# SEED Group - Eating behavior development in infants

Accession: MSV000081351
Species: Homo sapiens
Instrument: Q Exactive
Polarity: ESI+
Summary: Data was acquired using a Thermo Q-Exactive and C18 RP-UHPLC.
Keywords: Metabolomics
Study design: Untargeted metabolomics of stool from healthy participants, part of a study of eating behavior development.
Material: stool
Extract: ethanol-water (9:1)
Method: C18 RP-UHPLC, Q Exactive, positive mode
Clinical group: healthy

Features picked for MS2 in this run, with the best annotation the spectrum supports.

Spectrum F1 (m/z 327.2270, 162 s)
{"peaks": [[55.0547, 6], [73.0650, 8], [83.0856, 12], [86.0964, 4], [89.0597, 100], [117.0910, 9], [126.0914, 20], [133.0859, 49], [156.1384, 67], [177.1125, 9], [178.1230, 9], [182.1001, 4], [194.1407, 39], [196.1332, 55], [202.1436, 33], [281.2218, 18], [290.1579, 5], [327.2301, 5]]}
Tentative composition C17H31N2O4+. Confidence 0.81.
Peak formulas, by exact mass: 327.2301 = C17H31N2O4+ precursor; 281.2218 = C16H29N2O2+; 202.1436 = C10H20NO3+; 196.1332 = C11H18NO2+; 194.1407 = C11H18N2O+•; 178.1230 = C11H16NO+; 156.1384 = C9H18NO+; 126.0914 = C7H12NO+; 117.0910 = C6H13O2+; 86.0964 = C5H12N+; 83.0856 = C6H11+; 73.0650 = C4H9O+; 55.0547 = C4H7+

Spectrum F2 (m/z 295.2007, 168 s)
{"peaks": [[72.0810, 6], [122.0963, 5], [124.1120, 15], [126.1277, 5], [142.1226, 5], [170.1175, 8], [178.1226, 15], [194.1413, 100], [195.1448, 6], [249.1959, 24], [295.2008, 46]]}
Tentative composition C16H27N2O3+. Confidence 0.76.
Peak formulas, by exact mass: 295.2008 = C16H27N2O3+ precursor; 249.1959 = C15H25N2O+; 194.1413 = C11H18N2O+•; 178.1226 = C11H16NO+; 170.1175 = C9H16NO2+; 142.1226 = C8H16NO+; 126.1277 = C8H16N+; 124.1120 = C8H14N+; 122.0963 = C8H12N+; 72.0810 = C4H10N+

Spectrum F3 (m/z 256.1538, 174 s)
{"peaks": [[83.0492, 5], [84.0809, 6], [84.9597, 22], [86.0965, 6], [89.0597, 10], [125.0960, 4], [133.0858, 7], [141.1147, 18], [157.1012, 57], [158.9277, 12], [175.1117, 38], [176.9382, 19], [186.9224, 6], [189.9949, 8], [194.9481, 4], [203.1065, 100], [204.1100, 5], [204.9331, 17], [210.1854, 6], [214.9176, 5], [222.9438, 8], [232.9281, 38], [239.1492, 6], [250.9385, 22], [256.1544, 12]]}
Ion C13H22NO4+, likely [M+NH4]+ of C13H18O4; structure open. Confidence 0.95.
Peak formulas, by exact mass: 256.1544 = C13H22NO4+ precursor; 203.1065 = C13H15O2+; 175.1117 = C12H15O+; 157.1012 = C12H13+; 125.0960 = C8H13O+; 89.0597 = C4H9O2+; 83.0492 = C5H7O+

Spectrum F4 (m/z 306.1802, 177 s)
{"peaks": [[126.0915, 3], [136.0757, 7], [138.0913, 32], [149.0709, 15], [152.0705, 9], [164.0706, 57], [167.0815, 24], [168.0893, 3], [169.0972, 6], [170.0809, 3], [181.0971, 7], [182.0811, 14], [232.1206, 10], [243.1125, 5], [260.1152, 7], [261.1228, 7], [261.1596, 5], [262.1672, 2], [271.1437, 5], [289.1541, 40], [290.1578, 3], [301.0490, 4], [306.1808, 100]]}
Tentative composition C16H24N3O3+. Confidence 0.59.
Peak formulas, by exact mass: 306.1808 = C16H24N3O3+ precursor; 289.1541 = C16H21N2O3+; 271.1437 = C16H19N2O2+; 261.1596 = C15H21N2O2+; 261.1228 = C14H17N2O3+; 260.1152 = C14H16N2O3+•; 243.1125 = C14H15N2O2+; 232.1206 = C13H16N2O2+•; 182.0811 = C9H12NO3+; 181.0971 = C9H13N2O2+; 170.0809 = C8H12NO3+; 169.0972 = C8H13N2O2+; 167.0815 = C8H11N2O2+; 164.0706 = C9H10NO2+; 152.0705 = C8H10NO2+; 149.0709 = C8H9N2O+; 138.0913 = C8H12NO+; 136.0757 = C8H10NO+; 126.0915 = C7H12NO+

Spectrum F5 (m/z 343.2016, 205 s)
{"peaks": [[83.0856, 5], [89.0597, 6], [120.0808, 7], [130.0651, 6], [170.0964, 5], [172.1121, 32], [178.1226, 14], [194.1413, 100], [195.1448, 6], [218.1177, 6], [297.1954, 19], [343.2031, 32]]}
Ion formula C20H27N2O3+; adduct and structure open. Class: Carboxylic acids and derivatives. Confidence 0.92.
Peak formulas, by exact mass: 343.2031 = C20H27N2O3+ precursor; 297.1954 = C19H25N2O+; 218.1177 = C13H16NO2+; 194.1413 = C11H18N2O+•; 178.1226 = C11H16NO+; 172.1121 = C12H14N+; 170.0964 = C12H12N+; 130.0651 = C9H8N+; 120.0808 = C8H10N+; 83.0856 = C6H11+

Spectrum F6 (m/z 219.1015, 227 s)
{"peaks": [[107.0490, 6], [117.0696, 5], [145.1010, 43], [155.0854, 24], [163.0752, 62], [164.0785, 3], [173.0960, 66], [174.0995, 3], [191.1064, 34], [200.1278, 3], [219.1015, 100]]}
Ion formula C13H15O3+; adduct and structure open. Class: Phenylpropanoic acids. Confidence 1.00.
Peak formulas, by exact mass: 219.1015 = C13H15O3+ precursor; 191.1064 = C12H15O2+; 173.0960 = C12H13O+; 163.0752 = C10H11O2+; 155.0854 = C12H11+; 145.1010 = C11H13+; 117.0696 = C9H9+; 107.0490 = C7H7O+

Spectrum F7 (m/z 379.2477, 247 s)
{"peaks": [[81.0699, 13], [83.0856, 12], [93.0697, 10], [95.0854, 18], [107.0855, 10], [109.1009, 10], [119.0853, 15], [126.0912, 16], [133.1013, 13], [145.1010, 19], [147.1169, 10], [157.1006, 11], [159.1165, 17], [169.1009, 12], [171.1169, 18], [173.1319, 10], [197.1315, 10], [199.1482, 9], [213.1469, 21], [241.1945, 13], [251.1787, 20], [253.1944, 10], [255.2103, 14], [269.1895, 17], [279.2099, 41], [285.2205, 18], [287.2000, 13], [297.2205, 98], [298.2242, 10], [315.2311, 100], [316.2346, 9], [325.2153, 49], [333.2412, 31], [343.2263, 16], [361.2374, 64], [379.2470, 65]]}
Ion formula C22H35O5+; adduct and structure open. Class: Steroids and steroid derivatives. Confidence 1.00.
Peak formulas, by exact mass: 379.2470 = C22H35O5+ precursor; 361.2374 = C22H33O4+; 343.2263 = C22H31O3+; 333.2412 = C21H33O3+; 325.2153 = C22H29O2+; 315.2311 = C21H31O2+; 297.2205 = C21H29O+; 287.2000 = C19H27O2+; 285.2205 = C20H29O+; 279.2099 = C21H27+; 269.1895 = C19H25O+; 255.2103 = C19H27+; 253.1944 = C19H25+; 251.1787 = C19H23+; 241.1945 = C18H25+; 199.1482 = C15H19+; 197.1315 = C15H17+; 173.1319 = C13H17+; 171.1169 = C13H15+; 169.1009 = C13H13+; 159.1165 = C12H15+; 157.1006 = C12H13+; 147.1169 = C11H15+; 145.1010 = C11H13+; 119.0853 = C9H11+; 109.1009 = C8H13+; 107.0855 = C8H11+; 95.0854 = C7H11+; 93.0697 = C7H9+; 83.0856 = C6H11+; 81.0699 = C6H9+

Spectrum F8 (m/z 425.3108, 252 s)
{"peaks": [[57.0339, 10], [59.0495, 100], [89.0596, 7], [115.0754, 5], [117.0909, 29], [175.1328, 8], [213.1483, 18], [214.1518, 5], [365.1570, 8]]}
Ion C21H45O8+, likely [M+H]+ of C21H44O8; structure open. Class: Organooxygen compounds. Confidence 0.78.
Possible structures for C21H44O8 [M+H]+ (probability): 0.25 PPG (7), CC(O)COC(C)COC(C)COC(C)COC(C)COC(C)COC(C)CO; 0.75 something else
Peak formulas, by exact mass: 213.1483 = C12H21O3+; 175.1328 = C9H19O3+; 117.0909 = C6H13O2+; 115.0754 = C6H11O2+; 89.0596 = C4H9O2+; 59.0495 = C3H7O+; 57.0339 = C3H5O+

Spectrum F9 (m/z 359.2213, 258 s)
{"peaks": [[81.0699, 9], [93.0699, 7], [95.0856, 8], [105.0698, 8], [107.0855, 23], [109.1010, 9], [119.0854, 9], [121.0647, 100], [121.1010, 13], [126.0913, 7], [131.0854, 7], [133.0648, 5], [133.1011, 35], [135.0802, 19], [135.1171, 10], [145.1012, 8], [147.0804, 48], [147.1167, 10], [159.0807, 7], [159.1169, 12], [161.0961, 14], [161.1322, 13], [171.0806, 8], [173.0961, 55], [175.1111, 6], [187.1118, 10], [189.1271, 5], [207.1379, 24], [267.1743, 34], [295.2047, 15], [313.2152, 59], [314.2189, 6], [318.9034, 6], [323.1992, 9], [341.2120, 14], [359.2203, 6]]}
Ion C22H31O4+, likely [M+H]+ of C22H30O4; structure open. Class: Steroids and steroid derivatives. Confidence 0.97.
Peak formulas, by exact mass: 359.2203 = C22H31O4+ precursor; 341.2120 = C22H29O3+; 323.1992 = C22H27O2+; 313.2152 = C21H29O2+; 295.2047 = C21H27O+; 267.1743 = C19H23O+; 207.1379 = C13H19O2+; 189.1271 = C13H17O+; 187.1118 = C13H15O+; 175.1111 = C12H15O+; 173.0961 = C12H13O+; 171.0806 = C12H11O+; 161.1322 = C12H17+; 161.0961 = C11H13O+; 159.1169 = C12H15+; 159.0807 = C11H11O+; 147.1167 = C11H15+; 147.0804 = C10H11O+; 145.1012 = C11H13+; 135.1171 = C10H15+; 135.0802 = C9H11O+; 133.0648 = C9H9O+; 131.0854 = C10H11+; 121.1010 = C9H13+; 121.0647 = C8H9O+; 119.0854 = C9H11+; 109.1010 = C8H13+; 107.0855 = C8H11+; 105.0698 = C8H9+; 95.0856 = C7H11+; 93.0699 = C7H9+; 81.0699 = C6H9+

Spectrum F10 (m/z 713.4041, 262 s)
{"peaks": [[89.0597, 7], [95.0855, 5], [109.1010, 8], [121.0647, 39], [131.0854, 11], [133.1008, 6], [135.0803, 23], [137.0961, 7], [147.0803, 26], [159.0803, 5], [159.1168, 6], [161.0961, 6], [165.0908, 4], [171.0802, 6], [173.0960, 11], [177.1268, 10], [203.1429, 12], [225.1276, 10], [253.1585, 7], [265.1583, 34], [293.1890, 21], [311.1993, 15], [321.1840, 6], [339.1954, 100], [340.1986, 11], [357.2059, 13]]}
Ion formula C44H57O8+; adduct and structure open. Class: Steroids and steroid derivatives. Confidence 0.98.
Peak formulas, by exact mass: 357.2059 = C22H29O4+; 339.1954 = C22H27O3+; 321.1840 = C22H25O2+; 311.1993 = C21H27O2+; 293.1890 = C21H25O+; 265.1583 = C19H21O+; 253.1585 = C18H21O+; 225.1276 = C16H17O+; 203.1429 = C14H19O+; 177.1268 = C12H17O+; 173.0960 = C12H13O+; 171.0802 = C12H11O+; 165.0908 = C10H13O2+; 161.0961 = C11H13O+; 159.1168 = C12H15+; 159.0803 = C11H11O+; 147.0803 = C10H11O+; 137.0961 = C9H13O+; 135.0803 = C9H11O+; 131.0854 = C10H11+; 121.0647 = C8H9O+; 109.1010 = C8H13+; 95.0855 = C7H11+

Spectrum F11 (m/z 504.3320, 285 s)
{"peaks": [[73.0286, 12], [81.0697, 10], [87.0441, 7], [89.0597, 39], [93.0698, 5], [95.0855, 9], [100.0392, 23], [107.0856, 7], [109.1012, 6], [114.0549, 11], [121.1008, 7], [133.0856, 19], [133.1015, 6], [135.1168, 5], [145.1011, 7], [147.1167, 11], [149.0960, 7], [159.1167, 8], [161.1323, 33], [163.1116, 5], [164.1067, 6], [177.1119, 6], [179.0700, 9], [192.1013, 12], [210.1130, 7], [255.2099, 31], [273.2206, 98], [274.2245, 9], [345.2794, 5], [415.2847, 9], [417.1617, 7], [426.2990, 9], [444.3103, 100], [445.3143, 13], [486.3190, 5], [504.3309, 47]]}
Ion formula C29H46NO6+; adduct and structure open. Class: Steroids and steroid derivatives. Confidence 0.97.
Peak formulas, by exact mass: 504.3309 = C29H46NO6+ precursor; 486.3190 = C29H44NO5+; 444.3103 = C27H42NO4+; 426.2990 = C27H40NO3+; 415.2847 = C26H39O4+; 345.2794 = C23H37O2+; 273.2206 = C19H29O+; 255.2099 = C19H27+; 210.1130 = C11H16NO3+; 192.1013 = C11H14NO2+; 179.0700 = C10H11O3+; 164.1067 = C10H14NO+; 163.1116 = C11H15O+; 161.1323 = C12H17+; 159.1167 = C12H15+; 149.0960 = C10H13O+; 147.1167 = C11H15+; 145.1011 = C11H13+; 135.1168 = C10H15+; 121.1008 = C9H13+; 114.0549 = C5H8NO2+; 109.1012 = C8H13+; 107.0856 = C8H11+; 100.0392 = C4H6NO2+; 95.0855 = C7H11+; 93.0698 = C7H9+; 87.0441 = C4H7O2+; 81.0697 = C6H9+; 73.0286 = C3H5O2+

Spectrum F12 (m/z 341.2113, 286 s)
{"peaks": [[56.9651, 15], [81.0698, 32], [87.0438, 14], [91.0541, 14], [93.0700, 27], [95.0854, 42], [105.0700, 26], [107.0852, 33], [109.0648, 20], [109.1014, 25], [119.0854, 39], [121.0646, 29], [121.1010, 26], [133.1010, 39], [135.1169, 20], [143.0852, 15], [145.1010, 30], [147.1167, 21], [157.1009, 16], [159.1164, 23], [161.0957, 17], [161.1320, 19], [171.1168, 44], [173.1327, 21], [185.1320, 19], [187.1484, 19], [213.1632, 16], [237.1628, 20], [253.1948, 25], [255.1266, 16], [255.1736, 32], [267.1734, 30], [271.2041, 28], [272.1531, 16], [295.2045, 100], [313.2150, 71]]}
Ion formula C22H29O3+; adduct and structure open. Class: Steroids and steroid derivatives. Confidence 0.99.
Peak formulas, by exact mass: 313.2150 = C21H29O2+; 295.2045 = C21H27O+; 267.1734 = C19H23O+; 255.1736 = C18H23O+; 253.1948 = C19H25+; 237.1628 = C18H21+; 213.1632 = C16H21+; 187.1484 = C14H19+; 185.1320 = C14H17+; 173.1327 = C13H17+; 171.1168 = C13H15+; 161.1320 = C12H17+; 161.0957 = C11H13O+; 159.1164 = C12H15+; 157.1009 = C12H13+; 147.1167 = C11H15+; 145.1010 = C11H13+; 143.0852 = C11H11+; 135.1169 = C10H15+; 121.1010 = C9H13+; 121.0646 = C8H9O+; 119.0854 = C9H11+; 109.1014 = C8H13+; 109.0648 = C7H9O+; 107.0852 = C8H11+; 105.0700 = C8H9+; 95.0854 = C7H11+; 93.0700 = C7H9+; 91.0541 = C7H7+; 87.0438 = C4H7O2+; 81.0698 = C6H9+
